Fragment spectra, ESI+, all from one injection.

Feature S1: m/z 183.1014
95.085   11 C7H11+ loss of C3H4O3; 99.044   100 C5H7O2+ loss of C5H8O; 123.080   22 C8H11O+ loss of C2H4O2; 125.060   15 C7H9O2+ loss of C3H6O; 127.075   21 C7H11O2+ loss of C3H4O; 137.096   15 C9H13O+ loss of CH2O2; 141.091   9 C8H13O2+ loss of C2H2O; 155.107   23 C9H15O2+ loss of CO; 165.091   24 C10H13O2+ loss of H2O; 183.101   57 C10H15O3+ precursor
Result: The ion is C10H15O3+. Retention 1.7 min.

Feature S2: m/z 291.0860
119.049   3 C8H7O+; 123.044   53 C7H7O2+; 139.039   100 C7H7O3+; 147.044   22 C9H7O2+; 151.039   3 C8H7O3+; 161.060   7 C10H9O2+; 165.055   15 C9H9O3+; 179.070   4 C10H11O3+; 207.065   12 C11H11O4+ loss of C4H4O2; 291.087   5 C15H15O6+ precursor
Result: [M+H]+ of epicatechin (C15H14O6); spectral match. Oc1cc(O)c2c(c1)OC(c1ccc(O)c(O)c1)C(O)C2 The spectrum does not separate it from 3`,4,4`,5,7-Pentahydroxyflavan (Oc1cc(O)c2c(c1)OC(c1ccc(O)c(O)c1)CC2O). Retention 1.7 min.

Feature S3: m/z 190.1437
88.039   20 C3H6NO2+; 95.085   31 C7H11+ loss of C2H9NO3; 109.101   5 C8H13+ loss of CH7NO3; 112.112   72 C7H14N+ loss of C2H6O3; 126.128   9 C8H16N+ loss of CH2O2 + H2O; 130.123   100 C7H16NO+ loss of C2H4O2; 137.096   6 C9H13O+ loss of 2 H2O + NH3; 154.123   10 C9H16NO+ loss of 2 H2O; 172.133   39 C9H18NO2+ loss of H2O; 190.144   20 C9H20NO3+ precursor
Result: Ion C9H20NO3+, likely [M+H]+ of C9H19NO3; structure open. Retention 1.7 min.
Possible structures for C9H19NO3 [M+H]+ (probability): CCCCCC(O)C(N)CC(=O)O (in silico) (0.19); CCCCC(O)CC(N)CC(=O)O (in silico) (0.03); other (0.78)

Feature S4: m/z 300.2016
89.060   100 C4H9O2+ (*CCOCCO); 133.086   46 C6H13O3+ (*CCOCCOCCO); 138.964   3; 153.028   4; 177.112   13; 228.004   4; 252.128   7; 282.139   7; 283.176   31 C12H27O7+ loss of NH3
Result: Hexaethylene glycol, OCCOCCOCCOCCOCCOCCO; C12H26O7, [M+NH4]+. No standard was run. Retention 1.8 min.
Possible structures for C12H26O7 [M+NH4]+ (probability): Hexaethylene glycol, OCCOCCOCCOCCOCCOCCO (0.93); other (0.07)

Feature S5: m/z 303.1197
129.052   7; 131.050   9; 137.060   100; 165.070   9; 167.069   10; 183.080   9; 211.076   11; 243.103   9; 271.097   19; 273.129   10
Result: No confident match or formula. Retention 1.9 min.

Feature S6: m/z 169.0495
81.034   5 C5H5O+ loss of C3H4O3; 109.028   27 C6H5O2+ loss of C2H4O2; 109.065   8; 111.008   5 C5H3O3+ loss of C3H6O; 111.044   11 C6H7O2+ loss of C2H2O2; 123.080   5; 126.031   20 C6H6O3+•; 141.055   100 C7H9O3+ loss of CO; 154.026   7; 169.049   69 C8H9O4+ precursor
Result: The ion is C8H9O4+. Retention 1.8 min.

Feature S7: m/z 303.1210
131.049   9 C9H7O+; 137.060   100 C8H9O2+; 151.075   12 C9H11O2+; 165.070   7 C13H9+; 167.070   15 C9H11O3+; 183.080   16 C13H11O+; 211.076   19 C14H11O2+ loss of C3H8O3; 243.101   9 C15H15O3+ loss of C2H4O2; 271.096   14 C16H15O4+ loss of CH4O; 273.129   12
Result: The ion is C17H19O5+. Retention 1.8 min.
Possible structures for C17H18O5 [M+H]+ (probability): COc1cc(C2Oc3cc(OC)c(O)cc3C2C)ccc1O (0.09); Griffithane D, COC1=CC(=O)C(CCCc2ccc(O)c(OC)c2)=CC1=O (0.08); COC1=CC(=O)C(C(C)Cc2ccc(OC)c(O)c2)=CC1=O (0.05); other (0.78)

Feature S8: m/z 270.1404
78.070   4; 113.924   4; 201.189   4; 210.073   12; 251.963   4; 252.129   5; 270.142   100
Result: Unknown. Retention 1.8 min.

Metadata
Study organism: Homo sapiens
Acquired on: Q Exactive
Material: surface swab
Extract: ethanol
Setting: house
Project: Homechem LCMS data
Repository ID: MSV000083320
